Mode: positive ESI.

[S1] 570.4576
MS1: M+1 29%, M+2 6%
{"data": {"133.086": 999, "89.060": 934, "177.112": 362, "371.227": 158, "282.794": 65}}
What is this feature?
C29H64NO9+; most likely C29H60O9 as [M+NH4]+. No structure assigned. RT = 22.3 min Energy setting: 30.
Fragment ions: 89.060 C4H9O2+ | 133.086 C6H13O3+ | 177.112 C8H17O4+ | 371.227 C16H35O9+
Ranked candidates for C29H60O9 [M+NH4]+: CCCCCCCCCCCC(C)OCCOCCOCCOCCOCCOCCOCCOCCO (0.26) | CCCCCCCCCCCCCOCCOCCOCCOCCOCCOCCOCCOCCO (0.14) | CCCCCCCCCCC(CC)OCCOCCOCCOCCOCCOCCOCCOCCO (in silico) (0.04) | CCCCCCC(CCCCCC)OCCOCCOCCOCCOCCOCCOCCOCCO (in silico) (0.03) | other (0.53)

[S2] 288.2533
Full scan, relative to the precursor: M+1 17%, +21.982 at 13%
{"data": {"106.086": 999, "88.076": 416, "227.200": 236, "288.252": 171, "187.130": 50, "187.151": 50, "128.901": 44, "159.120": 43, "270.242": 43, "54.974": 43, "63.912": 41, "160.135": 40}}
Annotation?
Lauryl diethanolamide, CCCCCCCCCCCC(=O)N(CCO)CCO or a close isomer (C16H33NO3, [M+H]+). Likely class: Fatty Acyls. RT = 22.3 min Energy setting: 30.
Fragment ions: 88.076 C4H10NO+ | 106.086 C4H12NO2+ | 227.200 C14H27O2+ loss of C2H7NO | 270.242 C16H32NO2+ loss of H2O | 288.252 C16H34NO3+ (precursor)
Ranked candidates for C16H33NO3 [M+H]+: Lauryl diethanolamide, CCCCCCCCCCCC(=O)N(CCO)CCO (0.16) | other (0.84)

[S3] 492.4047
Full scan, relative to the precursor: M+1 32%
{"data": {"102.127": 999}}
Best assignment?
Ion formula probably C30H54NO4+. RT = 22.3 min Energy setting: 30.
Fragment ions: 102.127 C6H16N+

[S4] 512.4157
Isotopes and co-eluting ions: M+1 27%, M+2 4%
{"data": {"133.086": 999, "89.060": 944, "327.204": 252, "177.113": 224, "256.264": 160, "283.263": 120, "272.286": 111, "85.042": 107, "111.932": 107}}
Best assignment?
C26H58NO8+; most likely C26H54O8 as [M+NH4]+. No structure assigned. Likely class: Organooxygen compounds. RT = 22.3 min Energy setting: 30.
Fragment ions: 89.060 C4H9O2+ | 133.086 C6H13O3+ | 256.264 C16H34NO+
Ranked candidates for C26H54O8 [M+NH4]+: Dodecylheptaglycol, CCCCCCCCCCCCOCCOCCOCCOCCOCCOCCOCCO (0.30) | CCCCCCCCCCC(C)OCCOCCOCCOCCOCCOCCOCCO (in silico) (0.05) | other (0.65)

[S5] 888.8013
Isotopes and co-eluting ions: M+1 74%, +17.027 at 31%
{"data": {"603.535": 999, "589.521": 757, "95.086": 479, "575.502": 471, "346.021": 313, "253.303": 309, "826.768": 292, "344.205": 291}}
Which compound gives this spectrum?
Lipid: TG 53:3 (C56H102O6, [M+NH4]+). Only the total of carbons and double bonds is known. RT = 22.3 min Energy setting: 30.
Fragment ions: 95.086 C7H11+ | 575.502 C37H67O4+ | 603.535 C39H71O4+

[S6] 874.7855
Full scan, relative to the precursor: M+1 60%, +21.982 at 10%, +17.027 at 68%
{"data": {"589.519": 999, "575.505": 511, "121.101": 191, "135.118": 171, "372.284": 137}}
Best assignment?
Lipid: TG 52:3 (C55H100O6, [M+NH4]+). RT = 22.3 min Energy setting: 30.
Fragment ions: 121.101 C9H13+ | 589.519 C38H69O4+

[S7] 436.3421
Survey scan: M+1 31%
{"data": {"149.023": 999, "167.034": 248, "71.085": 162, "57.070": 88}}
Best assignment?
C26H46NO4+; most likely C26H42O4 as [M+NH4]+. No structure assigned. Likely class: Benzene and substituted derivatives. RT = 22.3 min Energy setting: 30.
Fragment ions: 57.070 C4H9+ | 71.085 C5H11+ | 149.023 C8H5O3+ | 167.034 C8H7O4+

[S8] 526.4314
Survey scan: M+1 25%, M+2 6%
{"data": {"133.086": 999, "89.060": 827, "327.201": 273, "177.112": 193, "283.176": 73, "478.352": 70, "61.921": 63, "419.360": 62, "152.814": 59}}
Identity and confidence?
C27H60NO8+; most likely C27H56O8 as [M+NH4]+. No structure assigned. Likely class: Organooxygen compounds. RT = 22.3 min Energy setting: 30.
Fragment ions: 327.201 C14H31O8+
Ranked candidates for C27H56O8 [M+NH4]+: CCCCCCCCCCCCCOCCOCCOCCOCCOCCOCCOCCO (0.19) | CCCCCCCCCCCC(C)OCCOCCOCCOCCOCCOCCOCCO (in silico) (0.10) | other (0.71)

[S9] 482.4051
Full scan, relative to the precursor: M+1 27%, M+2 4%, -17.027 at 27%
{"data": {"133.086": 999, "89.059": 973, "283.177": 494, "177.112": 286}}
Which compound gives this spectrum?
C25H56NO7+; most likely C25H52O7 as [M+NH4]+. No structure assigned. RT = 22.3 min Energy setting: 30.
Ranked candidates for C25H52O7 [M+NH4]+: CCCCCCCCCCCCCOCCOCCOCCOCCOCCOCCO (0.28) | CCCCCCCCCCCC(C)OCCOCCOCCOCCOCCOCCO (in silico) (0.06) | other (0.66)

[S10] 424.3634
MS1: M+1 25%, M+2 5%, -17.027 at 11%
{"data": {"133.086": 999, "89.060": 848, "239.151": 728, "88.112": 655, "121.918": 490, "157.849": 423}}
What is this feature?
Ion formula C22H50NO6+; adduct and structure open. Likely class: Organooxygen compounds. RT = 22.4 min Energy setting: 30.

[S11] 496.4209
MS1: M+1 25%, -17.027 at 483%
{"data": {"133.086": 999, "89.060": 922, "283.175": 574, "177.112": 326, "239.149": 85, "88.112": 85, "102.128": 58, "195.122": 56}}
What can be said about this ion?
C26H58NO7+; most likely C26H54O7 as [M+NH4]+. No structure assigned. Likely class: Organooxygen compounds. RT = 22.4 min Energy setting: 30.
Fragment ions: 195.122 C8H19O5+ | 239.149 C10H23O6+ | 283.175 C12H27O7+
Ranked candidates for C26H54O7 [M+NH4]+: 3,6,9,12,15,18-Hexaoxadotriacontan-1-ol, CCCCCCCCCCCCCCOCCOCCOCCOCCOCCOCCO (0.30) | CCCCCCCCCCCCC(C)OCCOCCOCCOCCOCCOCCO (in silico) (0.07) | other (0.63)

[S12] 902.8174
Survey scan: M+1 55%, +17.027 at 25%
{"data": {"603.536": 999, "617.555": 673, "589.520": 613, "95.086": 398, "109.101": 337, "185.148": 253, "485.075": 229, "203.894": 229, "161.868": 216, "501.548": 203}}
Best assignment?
Level 3: TG 54:3 | C57H104O6 | [M+NH4]+. RT = 22.4 min Energy setting: 30.
Fragment ions: 95.086 C7H11+ | 109.101 C8H13+

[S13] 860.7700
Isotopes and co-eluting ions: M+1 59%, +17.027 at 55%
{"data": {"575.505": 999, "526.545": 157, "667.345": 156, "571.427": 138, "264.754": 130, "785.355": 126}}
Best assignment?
Lipid: TG 51:3 (C54H98O6, [M+NH4]+). RT = 22.4 min Energy setting: 30.
Fragment ions: 526.545 C38H70+•

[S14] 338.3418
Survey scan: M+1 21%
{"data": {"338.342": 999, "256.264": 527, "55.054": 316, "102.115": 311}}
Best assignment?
Ion formula C22H44NO+; adduct and structure open. RT = 22.4 min Energy setting: 30.
Fragment ions: 55.054 C4H7+ | 256.264 C16H34NO+ loss of C6H10 | 338.342 C22H44NO+ (precursor)
Ranked candidates for C22H43NO [M+H]+: N-cyclohexylhexadecanamide, CCCCCCCCCCCCCCCC(=O)NC1CCCCC1 (0.26) | other (0.74)

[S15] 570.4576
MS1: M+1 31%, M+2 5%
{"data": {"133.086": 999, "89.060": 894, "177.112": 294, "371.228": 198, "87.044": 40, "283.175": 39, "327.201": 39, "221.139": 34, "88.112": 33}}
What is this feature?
C29H64NO9+; most likely C29H60O9 as [M+NH4]+. No structure assigned. RT = 22.4 min Energy setting: 30.
Fragment ions: 87.044 C4H7O2+ | 89.060 C4H9O2+ | 133.086 C6H13O3+ | 177.112 C8H17O4+ | 371.228 C16H35O9+
Ranked candidates for C29H60O9 [M+NH4]+: CCCCCCCCCCCC(C)OCCOCCOCCOCCOCCOCCOCCOCCO (0.26) | CCCCCCCCCCCCCOCCOCCOCCOCCOCCOCCOCCOCCO (0.14) | CCCCCCCCCCC(CC)OCCOCCOCCOCCOCCOCCOCCOCCO (in silico) (0.04) | CCCCCCC(CCCCCC)OCCOCCOCCOCCOCCOCCOCCOCCO (in silico) (0.03) | other (0.53)

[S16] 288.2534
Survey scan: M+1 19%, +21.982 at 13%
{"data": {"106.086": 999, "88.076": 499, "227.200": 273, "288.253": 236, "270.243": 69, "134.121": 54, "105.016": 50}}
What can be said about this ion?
Lauryl diethanolamide, CCCCCCCCCCCC(=O)N(CCO)CCO or a close isomer (C16H33NO3, [M+H]+). Likely class: Fatty Acyls. RT = 22.4 min Energy setting: 30.
Fragment ions: 88.076 C4H10NO+ | 106.086 C4H12NO2+ | 227.200 C14H27O2+ loss of C2H7NO | 288.253 C16H34NO3+ (precursor)
Ranked candidates for C16H33NO3 [M+H]+: Lauryl diethanolamide, CCCCCCCCCCCC(=O)N(CCO)CCO (0.16) | other (0.84)

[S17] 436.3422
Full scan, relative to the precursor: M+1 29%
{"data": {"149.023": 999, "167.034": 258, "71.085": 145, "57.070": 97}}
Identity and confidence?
C26H46NO4+; most likely C26H42O4 as [M+NH4]+. No structure assigned. Likely class: Benzene and substituted derivatives. RT = 22.4 min Energy setting: 30.
Fragment ions: 57.070 C4H9+ | 71.085 C5H11+ | 149.023 C8H5O3+ | 167.034 C8H7O4+

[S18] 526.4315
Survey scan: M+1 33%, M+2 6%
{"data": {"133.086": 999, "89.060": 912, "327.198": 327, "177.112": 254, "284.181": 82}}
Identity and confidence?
C27H60NO8+; most likely C27H56O8 as [M+NH4]+. No structure assigned. Likely class: Organooxygen compounds. RT = 22.4 min Energy setting: 30.
Ranked candidates for C27H56O8 [M+NH4]+: CCCCCCCCCCCCCOCCOCCOCCOCCOCCOCCOCCO (0.19) | CCCCCCCCCCCC(C)OCCOCCOCCOCCOCCOCCOCCO (in silico) (0.10) | other (0.71)

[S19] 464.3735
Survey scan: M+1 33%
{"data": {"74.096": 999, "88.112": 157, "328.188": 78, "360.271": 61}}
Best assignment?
Ion formula C28H50NO4+; adduct and structure open. RT = 22.4 min Energy setting: 30.
Fragment ions: 74.096 C4H12N+ | 88.112 C5H14N+

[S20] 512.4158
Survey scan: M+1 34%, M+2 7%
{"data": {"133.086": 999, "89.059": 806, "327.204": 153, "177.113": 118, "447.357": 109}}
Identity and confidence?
C26H58NO8+; most likely C26H54O8 as [M+NH4]+. No structure assigned. RT = 22.4 min Energy setting: 30.
Fragment ions: 89.059 C4H9O2+ | 133.086 C6H13O3+ | 177.113 C8H17O4+
Ranked candidates for C26H54O8 [M+NH4]+: Dodecylheptaglycol, CCCCCCCCCCCCOCCOCCOCCOCCOCCOCCOCCO (0.30) | CCCCCCCCCCC(C)OCCOCCOCCOCCOCCOCCOCCO (in silico) (0.05) | other (0.65)

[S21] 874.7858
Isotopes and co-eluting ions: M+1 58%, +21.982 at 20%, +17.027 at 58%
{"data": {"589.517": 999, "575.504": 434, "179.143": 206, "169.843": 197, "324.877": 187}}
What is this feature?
triacylglycerol; TG 52:3; C55H100O6; [M+NH4]+. Sum composition; the individual chains are not resolved. RT = 22.4 min Energy setting: 30.
Fragment ions: 179.143 C12H19O+ | 589.517 C38H69O4+

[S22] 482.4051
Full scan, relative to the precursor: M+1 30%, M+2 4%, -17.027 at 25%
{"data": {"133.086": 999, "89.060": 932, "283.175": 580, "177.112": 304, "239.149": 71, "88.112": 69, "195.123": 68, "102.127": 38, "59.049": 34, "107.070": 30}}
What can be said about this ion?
C25H56NO7+; most likely C25H52O7 as [M+NH4]+. No structure assigned. Likely class: Organooxygen compounds. RT = 22.4 min Energy setting: 30.
Fragment ions: 195.123 C8H19O5+ | 239.149 C10H23O6+ | 283.175 C12H27O7+
Ranked candidates for C25H52O7 [M+NH4]+: CCCCCCCCCCCCCOCCOCCOCCOCCOCCOCCO (0.28) | CCCCCCCCCCCC(C)OCCOCCOCCOCCOCCOCCO (in silico) (0.06) | other (0.66)

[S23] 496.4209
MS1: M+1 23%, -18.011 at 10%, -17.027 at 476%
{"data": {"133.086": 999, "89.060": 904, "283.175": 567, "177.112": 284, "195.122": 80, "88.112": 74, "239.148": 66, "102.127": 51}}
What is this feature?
C26H58NO7+; most likely C26H54O7 as [M+NH4]+. No structure assigned. RT = 22.4 min Energy setting: 30.
Fragment ions: 195.122 C8H19O5+ | 239.148 C10H23O6+ | 283.175 C12H27O7+
Ranked candidates for C26H54O7 [M+NH4]+: 3,6,9,12,15,18-Hexaoxadotriacontan-1-ol, CCCCCCCCCCCCCCOCCOCCOCCOCCOCCOCCO (0.30) | CCCCCCCCCCCCC(C)OCCOCCOCCOCCOCCOCCO (in silico) (0.07) | other (0.63)

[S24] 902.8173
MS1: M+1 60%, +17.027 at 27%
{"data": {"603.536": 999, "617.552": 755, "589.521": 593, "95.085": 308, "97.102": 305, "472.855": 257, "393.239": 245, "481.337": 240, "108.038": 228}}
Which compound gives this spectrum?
Lipid: TG 54:3 (C57H104O6, [M+NH4]+). RT = 22.5 min Energy setting: 30.
Fragment ions: 95.085 C7H11+ | 97.102 C7H13+

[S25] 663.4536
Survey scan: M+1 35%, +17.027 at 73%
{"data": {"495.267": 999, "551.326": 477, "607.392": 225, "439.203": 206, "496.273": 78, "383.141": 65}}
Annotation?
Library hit: Tris(2,4-di-tert-butylphenyl)phosphate; C42H63O4P; [M+H]+; CC(C)(C)c1ccc(OP(=O)(Oc2ccc(C(C)(C)C)cc2C(C)(C)C)Oc2ccc(C(C)(C)C)cc2C(C)(C)C)c(C(C)(C)C)c1. RT = 22.5 min Energy setting: 30.
Fragment ions: 383.141 C22H24O4P+ | 439.203 C26H32O4P+ | 551.326 C34H48O4P+ | 607.392 C38H56O4P+ loss of C4H8

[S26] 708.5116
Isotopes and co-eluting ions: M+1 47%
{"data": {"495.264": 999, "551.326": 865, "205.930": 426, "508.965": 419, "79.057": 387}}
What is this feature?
Unknown. RT = 22.5 min Energy setting: 30.

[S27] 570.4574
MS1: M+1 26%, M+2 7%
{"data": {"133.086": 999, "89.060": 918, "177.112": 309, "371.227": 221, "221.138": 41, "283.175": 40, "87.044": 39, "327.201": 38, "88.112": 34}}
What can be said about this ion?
C29H64NO9+; most likely C29H60O9 as [M+NH4]+. No structure assigned. Likely class: Organooxygen compounds. RT = 22.5 min Energy setting: 30.
Fragment ions: 89.060 C4H9O2+ | 133.086 C6H13O3+ | 177.112 C8H17O4+ | 221.138 C10H21O5+ | 283.175 C12H27O7+ | 371.227 C16H35O9+
Ranked candidates for C29H60O9 [M+NH4]+: CCCCCCCCCCCC(C)OCCOCCOCCOCCOCCOCCOCCOCCO (0.26) | CCCCCCCCCCCCCOCCOCCOCCOCCOCCOCCOCCOCCO (0.14) | CCCCCCCCCCC(CC)OCCOCCOCCOCCOCCOCCOCCOCCO (in silico) (0.04) | CCCCCCC(CCCCCC)OCCOCCOCCOCCOCCOCCOCCOCCO (in silico) (0.03) | other (0.53)

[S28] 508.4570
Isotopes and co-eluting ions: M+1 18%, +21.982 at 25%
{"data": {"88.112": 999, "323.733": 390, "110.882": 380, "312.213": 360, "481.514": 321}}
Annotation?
Not annotated. RT = 22.5 min Energy setting: 30.

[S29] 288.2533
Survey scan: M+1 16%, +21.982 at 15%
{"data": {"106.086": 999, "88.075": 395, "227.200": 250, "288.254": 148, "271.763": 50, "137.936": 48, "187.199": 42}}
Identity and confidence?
Lauryl diethanolamide, CCCCCCCCCCCC(=O)N(CCO)CCO or a close isomer (C16H33NO3, [M+H]+). Likely class: Fatty Acyls. RT = 22.5 min Energy setting: 30.
Fragment ions: 88.075 C4H10NO+ | 106.086 C4H12NO2+ | 227.200 C14H27O2+ loss of C2H7NO | 288.254 C16H34NO3+ (precursor)
Ranked candidates for C16H33NO3 [M+H]+: Lauryl diethanolamide, CCCCCCCCCCCC(=O)N(CCO)CCO (0.16) | other (0.84)

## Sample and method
Source: Caenorhabditis elegans
Acquired on: Thermo Orbitrap ID-X Tribrid
Study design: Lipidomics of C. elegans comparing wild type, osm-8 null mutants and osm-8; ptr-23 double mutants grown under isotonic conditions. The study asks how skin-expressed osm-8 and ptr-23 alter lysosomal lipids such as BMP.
Time: day 1 adult
Method: positive mode lipidomics, C18
Medium: NGM plates with OP50, 51 mM NaCl
Genotype: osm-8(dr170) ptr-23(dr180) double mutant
Material: whole worms (day 1 adults)
Dataset: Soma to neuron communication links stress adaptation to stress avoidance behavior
